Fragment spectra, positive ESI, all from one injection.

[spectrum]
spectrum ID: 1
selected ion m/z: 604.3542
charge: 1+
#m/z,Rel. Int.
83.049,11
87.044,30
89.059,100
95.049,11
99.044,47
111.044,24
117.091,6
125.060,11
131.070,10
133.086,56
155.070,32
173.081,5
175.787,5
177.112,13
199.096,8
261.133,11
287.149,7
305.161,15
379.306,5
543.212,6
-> C26H54NO14+; most likely C26H50O14 as [M+NH4]+. No structure assigned. RT 4.0 min.
Fragment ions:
379.306 = C20H43O6+
305.161 = C17H23NO4+•
287.149 = C14H23O6+
261.133 = C12H21O6+
199.096 = C10H15O4+
177.112 = C8H17O4+
173.081 = C8H13O4+
155.070 = C8H11O3+
133.086 = C6H13O3+
131.070 = C6H11O3+
125.060 = C7H9O2+
117.091 = C6H13O2+
111.044 = C6H7O2+
99.044 = C5H7O2+
95.049 = C6H7O+
89.059 = C4H9O2+
87.044 = C4H7O2+
83.049 = C5H7O+

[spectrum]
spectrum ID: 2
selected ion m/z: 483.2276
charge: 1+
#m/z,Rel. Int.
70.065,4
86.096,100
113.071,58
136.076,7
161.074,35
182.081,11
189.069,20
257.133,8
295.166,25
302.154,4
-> C22H35N4O6S+; most likely C22H34N4O6S as [M+H]+. No structure assigned. Likely class: Polypeptides. RT 4.0 min.
Fragment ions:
295.166 = C15H23N2O4+
257.133 = C20H17+
182.081 = C9H12NO3+
161.074 = C6H13N2OS+
136.076 = C8H10NO+
113.071 = C5H9N2O+
86.096 = C5H12N+
Possible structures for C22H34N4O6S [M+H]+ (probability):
CSCCC(NC(=O)CN)C(=O)NC(CC(C)C)C(=O)NC(Cc1ccc(O)cc1)C(=O)O (in silico) 11%
not listed 89%

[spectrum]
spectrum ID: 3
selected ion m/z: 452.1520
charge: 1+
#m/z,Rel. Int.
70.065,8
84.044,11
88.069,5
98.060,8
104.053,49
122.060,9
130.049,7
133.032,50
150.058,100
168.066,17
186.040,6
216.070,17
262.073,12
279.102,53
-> C17H30N3O7S2+; most likely C17H29N3O7S2 as [M+H]+. No structure assigned. Likely class: Carboxylic acids and derivatives. RT 4.0 min.
Fragment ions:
168.066 = C8H10NO3+
150.058 = C5H12NO2S+
133.032 = C5H9O2S+
130.049 = C5H8NO3+
122.060 = C7H8NO+
104.053 = C4H10NS+
98.060 = C5H8NO+
84.044 = C4H6NO+
70.065 = C4H8N+
Possible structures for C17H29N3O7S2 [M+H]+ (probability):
CSCCC(NC(=O)CCC(NC(=O)C(CCSC)NC(C)=O)C(=O)O)C(=O)O (in silico) 22%
not listed 78%

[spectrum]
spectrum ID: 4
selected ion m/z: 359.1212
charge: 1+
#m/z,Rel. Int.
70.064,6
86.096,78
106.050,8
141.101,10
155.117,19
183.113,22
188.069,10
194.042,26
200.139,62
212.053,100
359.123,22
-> C16H20N2NaO6+; most likely C16H20N2O6 as [M+Na]+. No structure assigned. Likely class: Carboxylic acids and derivatives. Another ion of the same compound would help confirm this. RT 3.9 min.
Fragment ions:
359.123 = precursor
212.053 = C7H11NNaO5+
194.042 = C7H9NNaO4+
188.069 = C9H11NNaO2+
183.113 = C9H15N2O2+
155.117 = C8H15N2O+
141.101 = C7H13N2O+
106.050 = C3H8NO3+
86.096 = C5H12N+
70.064 = C4H8N+

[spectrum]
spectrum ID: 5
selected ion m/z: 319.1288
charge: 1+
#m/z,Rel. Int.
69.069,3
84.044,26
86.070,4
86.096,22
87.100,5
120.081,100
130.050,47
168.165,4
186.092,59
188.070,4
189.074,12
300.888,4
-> Composition C16H19N2O5+; not identified further. Likely class: Carboxylic acids and derivatives. RT 3.9 min.
Fragment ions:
188.070 = C11H10NO2+
186.092 = C12H12NO+
130.050 = C5H8NO3+
120.081 = C8H10N+
86.096 = C5H12N+
84.044 = C4H6NO+
Possible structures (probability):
CC(=O)NC(CCC(=O)NC(Cc1ccccc1)C(=O)O)C(=O)O as [M+H-H2O]+ (in silico) 13%
CC(=O)NC(Cc1ccccc1)C(=O)NC(CCC(=O)O)C(=O)O as [M+H-H2O]+ 7%
CC(=O)NC(Cc1ccccc1)C(=O)N1C(=O)CCC1C(=O)O as [M+H]+ (in silico) 4%
not listed 76%

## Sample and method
Organism: Amycolatopsis japonicum
Instrument: Orbitrap ID-X
Preparation in this study: Agar plate cultures sampled spatially; non-targeted LC-MS/MS on Orbitrap ID-X.
Setting: agar plate
Study: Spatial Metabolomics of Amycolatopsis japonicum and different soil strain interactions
